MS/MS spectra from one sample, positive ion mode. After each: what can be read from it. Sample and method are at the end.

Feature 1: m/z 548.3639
81.0700 (6, C6H9+), 87.0441 (13, C4H7O2+), 89.0597 (100, C4H9O2+), 99.0805 (27, C6H11O+), 133.0859 (60, C6H13O3+), 143.1068 (7, C8H15O2+), 177.1121 (13, C8H17O4+), 187.1330 (5, C10H19O3+), 531.3360 (5, C24H51O12+)
Which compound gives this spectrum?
C24H54NO12+; most likely C24H50O12 as [M+NH4]+. No structure assigned. Class: Organooxygen compounds. Estimated probability 0.99. Observed at 200 s.

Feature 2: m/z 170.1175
55.0548 (38, C4H7+), 57.0704 (8, C4H9+), 58.0657 (6, C3H8N+), 67.0546 (23, C5H7+), 69.0338 (8, C4H5O+), 69.0702 (9, C5H9+), 79.0544 (35, C6H7+), 81.0701 (12, C6H9+), 83.0857 (51, C6H11+), 86.0602 (18, C4H8NO+), 93.0699 (25, C7H9+), 97.1012 (100, C7H13+), 100.1122 (13, C6H14N+), 107.0854 (79, C8H11+), 109.1009 (10, C8H13+), 124.1121 (50, C8H14N+), 125.0961 (81, C8H13O+), 135.0804 (37, C9H11O+), 142.1228 (25, C8H16NO+), 152.1066 (10, C9H14NO+), 153.0907 (19, C9H13O2+), 170.1177 (54, C9H16NO2+ precursor)
Which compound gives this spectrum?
The ion is C9H16NO2+. Estimated probability 1.00. Observed at 205 s.
Candidates for C9H17NO3 [M+H-H2O]+, with the chance of each: 9-amino-9-oxononanoic acid, NC(=O)CCCCCCCC(=O)O: 10%; something else: 90%

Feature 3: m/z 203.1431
74.9158 (12), 81.0700 (20, C6H9+), 105.8792 (14), 119.0857 (20, C9H11+), 143.0857 (16, C11H11+), 147.0810 (17, C10H11O+), 161.0965 (29, C11H13O+), 175.1119 (13, C12H15O+), 175.1479 (13, C13H19+), 185.1330 (22, C14H17+), 203.1429 (100, C14H19O+ precursor)
Identity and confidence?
The ion is C14H19O+. Estimated probability 0.99. Observed at 209 s.

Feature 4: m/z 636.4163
73.0287 (4, C3H5O2+), 81.0700 (8, C6H9+), 87.0441 (16, C4H7O2+), 89.0597 (100, C4H9O2+), 99.0804 (24, C6H11O+), 131.0701 (4, C6H11O3+), 133.0859 (61, C6H13O3+), 143.1066 (9, C8H15O2+), 177.1121 (15, C8H17O4+), 187.1331 (5, C10H19O3+)
What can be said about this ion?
C28H62NO14+; most likely C28H58O14 as [M+NH4]+. No structure assigned. Estimated probability 0.99. Observed at 210 s.

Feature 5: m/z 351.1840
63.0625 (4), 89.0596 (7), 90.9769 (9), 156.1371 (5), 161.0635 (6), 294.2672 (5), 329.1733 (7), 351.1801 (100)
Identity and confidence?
No confident match or formula. Observed at 214 s.

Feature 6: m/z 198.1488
67.0546 (18, C5H7+), 69.0702 (57, C5H9+), 79.0544 (19, C6H7+), 81.0700 (17, C6H9+), 83.0856 (10, C6H11+), 93.0699 (30, C7H9+), 95.0855 (14, C7H11+), 97.0649 (26, C6H9O+), 100.0756 (11, C5H10NO+), 107.0855 (34, C8H11+), 109.1012 (12, C8H13+), 111.0804 (9, C7H11O+), 111.1168 (16, C8H15+), 114.0914 (9, C6H12NO+), 121.1012 (13, C9H13+), 135.1168 (93, C10H15+), 145.1010 (9, C11H13+), 152.1434 (84, C10H18N+), 153.1274 (34, C10H17O+), 163.1120 (13, C11H15O+), 170.1538 (20, C10H20NO+), 198.1487 (100, C11H20NO2+ precursor)
Annotation?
The ion is C11H20NO2+. Estimated probability 1.00. Observed at 215 s.

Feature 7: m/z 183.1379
55.0547 (10, C4H7+), 57.0340 (6, C3H5O+), 67.0546 (42, C5H7+), 69.0702 (25, C5H9+), 71.0494 (29, C4H7O+), 79.0544 (11, C6H7+), 81.0700 (100, C6H9+), 83.0857 (6, C6H11+), 85.0649 (33, C5H9O+), 91.0543 (13, C7H7+), 93.0701 (10, C7H9+), 95.0856 (61, C7H11+), 97.0647 (18, C6H9O+), 99.0806 (7, C6H11O+), 105.0699 (18, C8H9+), 107.0858 (6, C8H11+), 119.0857 (21, C9H11+), 121.1009 (13, C9H13+), 123.1167 (9, C9H15+), 147.1166 (33, C11H15+), 165.1272 (37, C11H17O+), 183.1375 (17, C11H19O2+ precursor)
What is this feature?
The ion is C11H19O2+. Estimated probability 1.00. Observed at 231 s.

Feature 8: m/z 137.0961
51.0488 (3), 52.0811 (3), 55.0184 (4, C3H3O+), 55.0547 (7, C4H7+), 55.9351 (4), 56.9653 (20), 67.0546 (47, C5H7+), 69.0337 (18, C4H5O+), 79.0547 (10, C6H7+), 81.0338 (7, C5H5O+), 81.0701 (29, C6H9+), 91.0543 (20, C7H7+), 93.0699 (32, C7H9+), 95.0492 (14, C6H7O+), 95.0855 (50, C7H11+), 109.0648 (12, C7H9O+), 109.1013 (28, C8H13+), 119.0854 (19, C9H11+), 137.0962 (100, C9H13O+ precursor)
What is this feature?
The ion is C9H13O+. Estimated probability 1.00. Observed at 239 s.

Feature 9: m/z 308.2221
81.0700 (43, C6H9+), 93.0698 (28, C7H9+), 105.0699 (28, C8H9+), 119.0856 (25, C9H11+), 121.1013 (31, C9H13+), 133.1012 (35, C10H13+), 135.1165 (32, C10H15+), 145.1014 (25, C11H13+), 147.1167 (38, C11H15+), 159.1171 (29, C12H15+), 161.0964 (32, C11H13O+), 171.1167 (30), 175.1119 (37, C12H15O+), 213.1639 (22, C16H21+), 227.1795 (28, C17H23+), 237.1633 (32, C18H21+), 255.1743 (62, C18H23O+), 272.2006 (35, C18H26NO+), 273.1846 (100, C18H25O2+), 290.2109 (61, C18H28NO2+), 291.1935 (27), 308.2208 (30, C18H30NO3+ precursor)
Best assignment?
The ion is C18H30NO3+. Estimated probability 1.00. Observed at 249 s.

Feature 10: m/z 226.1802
55.0547 (10, C4H7+), 57.0704 (8, C4H9+), 67.0547 (11, C5H7+), 69.0702 (13, C5H9+), 81.0701 (30, C6H9+), 83.0856 (28, C6H11+), 93.0698 (10, C7H9+), 95.0855 (27, C7H11+), 97.1012 (16, C7H13+), 100.0758 (6, C5H10NO+), 107.0854 (19, C8H11+), 111.0805 (7, C7H11O+), 114.0911 (7, C6H12NO+), 121.1011 (18, C9H13+), 124.1118 (12, C8H14N+), 163.1484 (35, C12H19+), 173.1326 (9), 180.1747 (78, C12H22N+), 181.1585 (14, C12H21O+), 198.1855 (11), 208.1701 (7), 226.1804 (100, C13H24NO2+ precursor)
What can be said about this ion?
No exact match. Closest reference: FA 13:1;O2 ([M+H-H2O]+ 227.1642), shifted by -0.9840 (+HN -O). That gives C13H24NO2+. Suggests O replaced by NH (such as acid to amide). The scaffold is a hypothesis. Observed at 263 s.

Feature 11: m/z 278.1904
58.0656 (4, C3H8N+ dimethyliminium), 84.0809 (10, C5H10N+), 91.0542 (38, C7H7+ benzyl/tropylium), 105.0699 (32, C8H9+), 117.0698 (29, C9H9+), 129.0697 (3, C10H9+), 155.0854 (9, C12H11+), 178.0776 (3), 179.0853 (3, C14H11+), 191.0854 (16, C15H11+), 204.0934 (2), 205.1011 (7, C16H13+ from *C=C1c2ccccc2CCc2ccccc21), 218.1090 (8, C17H14+•), 233.1324 (43, C18H17+), 278.1902 (100, C20H24N+ precursor)
Best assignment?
Level 2: Amitriptyline | C20H23N | [M+H]+ | CN(C)CCC=C1c2ccccc2CCc2ccccc21. Observed at 265 s.

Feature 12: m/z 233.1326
91.0542 (52, C7H7+), 91.8662 (3), 101.0598 (6), 105.0700 (28, C8H9+), 117.0698 (21, C9H9+), 155.0859 (9, C12H11+), 178.0777 (4), 191.0852 (19, C15H11+), 203.0859 (4, C16H11+), 204.0933 (4), 205.1014 (10, C16H13+), 218.1095 (12, C17H14+•), 233.1327 (100, C18H17+ precursor)
What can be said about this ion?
The ion is C18H17+. Estimated probability 1.00. Observed at 267 s.

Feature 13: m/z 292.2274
57.0704 (26, C4H9+), 67.0545 (23, C5H7+), 79.0544 (25, C6H7+), 81.0700 (35, C6H9+), 85.0649 (23, C5H9O+), 93.0699 (33, C7H9+), 95.0855 (32, C7H11+), 107.0492 (23, C7H7O+), 107.0855 (63, C8H11+), 119.0857 (23, C9H11+), 131.0855 (25, C10H11+), 133.1013 (31, C10H13+), 145.1013 (31, C11H13+), 149.0962 (26, C10H13O+), 163.1117 (32, C11H15O+), 170.1177 (77, C9H16NO2+), 173.1323 (35, C13H17+), 177.1274 (23, C12H17O+), 191.1426 (35, C13H19O+), 257.1894 (34, C18H25O+), 275.2004 (100, C18H27O2+), 292.2273 (50, C18H30NO2+ precursor)
What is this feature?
The ion is C18H30NO2+. Estimated probability 0.99. Observed at 282 s.

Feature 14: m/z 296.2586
57.0704 (14, C4H9+), 67.0546 (48, C5H7+), 69.0702 (31, C5H9+), 81.0700 (63, C6H9+), 83.0856 (25, C6H11+), 85.1013 (40, C6H13+), 93.0699 (23, C7H9+), 95.0855 (64, C7H11+), 97.1012 (12, C7H13+), 107.0855 (25, C8H11+), 109.1012 (49, C8H13+), 113.0961 (58, C7H13O+), 121.1012 (23, C9H13+), 123.1169 (21, C9H15+), 133.1012 (30, C10H13+), 135.1169 (27, C10H15+), 149.1326 (18, C11H17+), 153.1273 (39, C10H17O+), 243.2105 (18, C18H27+), 261.2215 (29, C18H29O+), 279.2319 (100, C18H31O2+), 296.2585 (21, C18H34NO2+ precursor)
Which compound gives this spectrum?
The ion is C18H34NO2+. Estimated probability 1.00. Observed at 283 s.

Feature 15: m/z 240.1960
57.0704 (12, C4H9+), 67.0545 (22, C5H7+), 69.0703 (29, C5H9+), 81.0701 (23, C6H9+), 83.0858 (18, C6H11+), 93.0700 (21, C7H9+), 95.0854 (53, C7H11+), 97.0648 (60, C6H9O+), 97.1013 (22, C7H13+), 107.0856 (16, C8H11+), 109.1011 (23, C8H13+), 121.1012 (36, C9H13+), 135.1165 (26, C10H15+), 138.1281 (15, C9H16N+), 177.1639 (45, C13H21+), 194.1905 (49, C13H24N+), 195.1742 (13, C13H23O+), 205.1584 (14, C14H21O+), 216.9845 (39), 217.0750 (14), 223.1696 (44, C14H23O2+), 240.1961 (100, C14H26NO2+ precursor)
Annotation?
The ion is C14H26NO2+. Estimated probability 1.00. Observed at 284 s.
Candidates, with the chance of each: 14-amino-14-oxotetradecanoic acid, NC(=O)CCCCCCCCCCCCC(=O)O as [M+H-H2O]+ (in silico): 11%; azacyclopentadecane-2,15-dione, O=C1CCCCCCCCCCCCC(=O)N1 as [M+H]+: 9%; 13-cyanotridecanoic acid, N#CCCCCCCCCCCCCC(=O)O as [M+H]+: 5%; something else: 75%

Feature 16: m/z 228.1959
55.0548 (22, C4H7+), 67.0546 (31, C5H7+), 69.0704 (23, C5H9+), 81.0701 (47, C6H9+), 83.0858 (43, C6H11+), 93.0699 (9, C7H9+), 95.0856 (100, C7H11+), 97.0647 (9, C6H9O+), 97.1013 (38, C7H13+), 107.0858 (7, C8H11+), 109.1012 (71, C8H13+), 111.0804 (10, C7H11O+), 119.0858 (22, C9H11+), 133.1011 (23, C10H13+), 135.1170 (9, C10H15+), 137.0962 (10), 147.1163 (13, C11H15+), 151.1483 (9, C11H19+), 175.1482 (59, C13H19+), 193.1588 (21, C13H21O+), 210.1853 (18, C13H24NO+), 228.1968 (13, C13H26NO2+ precursor)
What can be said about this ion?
The ion is C13H26NO2+. Class: Fatty Acyls. Estimated probability 1.00. Observed at 285 s.

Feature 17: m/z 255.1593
57.0703 (8, C4H9+), 109.1012 (16, C8H13+), 135.0804 (5, C9H11O+), 137.0959 (7, C9H13O+), 139.0754 (11, C8H11O2+), 149.1324 (9, C11H17+), 151.1480 (10, C11H19+), 167.1430 (8, C11H19O+), 191.1429 (4, C13H19O+), 193.1587 (4, C13H21O+), 195.1379 (100, C12H19O2+), 255.1564 (5, C14H23O4+ precursor)
Which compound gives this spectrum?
C14H23O4+; most likely C14H22O4 as [M+H]+. No structure assigned. Estimated probability 0.91. Observed at 289 s.

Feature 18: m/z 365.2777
126.0526 (60, C4H9NNaO2+), 240.2324 (33, C15H30NO+), 262.2143 (48, C15H29NNaO+), 307.2721 (64, C17H36N2NaO+), 365.2777 (100, C19H38N2NaO3+ precursor)
Identity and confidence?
Lauramidopropyl betaine, CCCCCCCCCCCC(=O)NCCC[N+](C)(C)CC(=O)[O-] or a close isomer (C19H38N2O3, [M+Na]+). Estimated probability 0.94. Observed at 297 s.
Candidates for C19H38N2O3 [M+Na]+, with the chance of each: Lauramidopropyl betaine, CCCCCCCCCCCC(=O)NCCC[N+](C)(C)CC(=O)[O-]: 94%; something else: 6%

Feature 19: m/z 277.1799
67.0547 (12, C5H7+), 69.0702 (8, C5H9+), 79.0544 (11, C6H7+), 81.0701 (23, C6H9+), 93.0699 (17, C7H9+), 95.0491 (23, C6H7O+), 95.0854 (11, C7H11+), 107.0855 (13, C8H11+), 109.0650 (10, C7H9O+), 109.1010 (11, C8H13+), 111.0443 (9, C6H7O2+), 119.0855 (7, C9H11+), 121.1011 (11, C9H13+), 133.1014 (8, C10H13+), 135.1169 (9, C10H15+), 137.0597 (100, C8H9O2+), 147.1166 (9, C11H15+), 149.0962 (7, C10H13O+), 161.0963 (6, C11H13O+), 165.1273 (37, C11H17O+), 231.1750 (7, C16H23O+), 277.1802 (7, C17H25O3+ precursor)
What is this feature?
The ion is C17H25O3+. Estimated probability 1.00. Observed at 304 s.

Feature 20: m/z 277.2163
55.0547 (16, C4H7+), 67.0546 (27, C5H7+), 69.0701 (20, C5H9+), 79.0544 (23, C6H7+), 81.0700 (39, C6H9+), 85.1013 (15, C6H13+), 93.0699 (37, C7H9+), 95.0491 (50, C6H7O+), 95.0856 (31, C7H11+), 105.0700 (22, C8H9+), 107.0857 (29, C8H11+), 109.1012 (27, C8H13+), 119.0856 (17, C9H11+), 121.1011 (27, C9H13+), 131.0854 (21, C10H11+), 133.1013 (14, C10H13+), 135.1167 (20, C10H15+), 137.0599 (54, C8H9O2+), 149.0964 (13, C10H13O+), 149.1323 (14, C11H17+), 165.1274 (88, C11H17O+), 277.2158 (100, C18H29O2+ precursor)
Best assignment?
The ion is C18H29O2+. May be an in-source fragment. Estimated probability 1.00. Observed at 305 s.

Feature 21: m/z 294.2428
67.0546 (16, C5H7+), 69.0701 (12, C5H9+), 71.0859 (12, C5H11+), 79.0544 (11, C6H7+), 81.0700 (17, C6H9+), 83.0857 (11, C6H11+), 85.1012 (16, C6H13+), 93.0700 (15, C7H9+), 95.0492 (17, C6H7O+), 95.0857 (14, C7H11+), 99.0806 (11, C6H11O+), 107.0854 (15, C8H11+), 109.1010 (12, C8H13+), 113.0961 (20, C7H13O+), 121.1013 (12, C9H13+), 147.1170 (14, C11H15+), 151.1114 (11, C10H15O+), 165.1274 (43, C11H17O+), 170.1178 (16, C9H16NO2+), 259.2058 (12, C18H27O+), 277.2162 (100, C18H29O2+), 294.2430 (17, C18H32NO2+ precursor)
Best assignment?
The ion is C18H32NO2+. Estimated probability 1.00. Observed at 305 s.

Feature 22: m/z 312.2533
57.0705 (6, C4H9+), 67.0546 (8, C5H7+), 69.0704 (7, C5H9+), 81.0701 (9, C6H9+), 85.1013 (13, C6H13+), 93.0699 (8, C7H9+), 95.0493 (4, C6H7O+), 95.0855 (6, C7H11+), 107.0860 (4, C8H11+), 109.1015 (6, C8H13+), 113.0960 (12, C7H13O+), 121.1014 (5, C9H13+), 133.1008 (10, C10H13+), 133.9369 (5), 149.1318 (6, C11H17+), 151.1123 (7, C10H15O+), 161.1327 (6, C12H17+), 165.1269 (26, C11H17O+), 240.8049 (5), 277.2164 (100, C18H29O2+), 294.2433 (28, C18H32NO2+), 295.2272 (58, C18H31O3+)
What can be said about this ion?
The ion is C18H34NO3+. Estimated probability 1.00. Observed at 306 s.

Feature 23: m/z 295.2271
55.0547 (9, C4H7+), 67.0546 (19, C5H7+), 69.0703 (15, C5H9+), 71.0859 (26, C5H11+), 79.0545 (14, C6H7+), 81.0701 (26, C6H9+), 83.0855 (12, C6H11+), 91.0540 (8, C7H7+), 93.0698 (22, C7H9+), 95.0489 (8, C6H7O+), 95.0855 (24, C7H11+), 99.0804 (25, C6H11O+), 107.0853 (12, C8H11+), 109.1009 (12, C8H13+), 113.0961 (8, C7H13O+), 121.1009 (12, C9H13+), 137.0967 (14, C9H13O+), 151.1116 (29, C10H15O+), 161.1319 (8, C12H17+), 165.1274 (14, C11H17O+), 277.2162 (70, C18H29O2+), 295.2260 (100, C18H31O3+ precursor)
Annotation?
The ion is C18H31O3+. Estimated probability 1.00. Observed at 307 s.

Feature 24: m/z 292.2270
57.0705 (22, C4H9+), 79.0544 (12, C6H7+), 81.0701 (26, C6H9+), 85.0648 (24, C5H9O+), 93.0699 (16, C7H9+), 95.0491 (18, C6H7O+), 95.0853 (15, C7H11+), 105.0698 (13, C8H9+), 107.0856 (22, C8H11+), 109.1014 (12, C8H13+), 131.0857 (17, C10H11+), 133.1014 (20, C10H13+), 135.0804 (15, C9H11O+), 137.0961 (100, C9H13O+), 145.1014 (11, C11H13+), 163.1117 (24, C11H15O+), 173.1328 (25, C13H17+), 175.1120 (18, C12H15O+), 191.1427 (24, C13H19O+), 257.1898 (16, C18H25O+), 275.2010 (88, C18H27O2+), 292.2264 (53, C18H30NO2+ precursor)
What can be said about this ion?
Tentative composition C18H30NO2+. Estimated probability 0.79. Observed at 308 s.

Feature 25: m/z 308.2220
57.0705 (17, C4H9+), 71.0858 (65, C5H11+), 95.0491 (21, C6H7O+), 95.0856 (19, C7H11+), 99.0805 (100, C6H11O+), 107.0491 (14, C7H7O+), 107.0854 (12, C8H11+), 123.0804 (12, C8H11O+), 131.0857 (12, C10H11+), 139.0753 (14, C8H11O2+), 147.1165 (12, C11H15+), 149.0960 (15, C10H13O+), 151.1116 (40, C10H15O+), 165.0907 (14, C10H13O2+), 175.1119 (45, C12H15O+), 177.0911 (19, C11H13O2+), 179.1068 (35, C11H15O2+), 193.1223 (64, C12H17O2+), 245.1900 (49, C17H25O+), 273.1853 (39, C18H25O2+), 291.1955 (78, C18H27O3+), 308.2217 (43, C18H30NO3+ precursor)
What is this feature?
The ion is C18H30NO3+. Estimated probability 0.98. Observed at 310 s.

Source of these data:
Source given for the study: environmental samples
Mass spectrometer: Q Exactive
Study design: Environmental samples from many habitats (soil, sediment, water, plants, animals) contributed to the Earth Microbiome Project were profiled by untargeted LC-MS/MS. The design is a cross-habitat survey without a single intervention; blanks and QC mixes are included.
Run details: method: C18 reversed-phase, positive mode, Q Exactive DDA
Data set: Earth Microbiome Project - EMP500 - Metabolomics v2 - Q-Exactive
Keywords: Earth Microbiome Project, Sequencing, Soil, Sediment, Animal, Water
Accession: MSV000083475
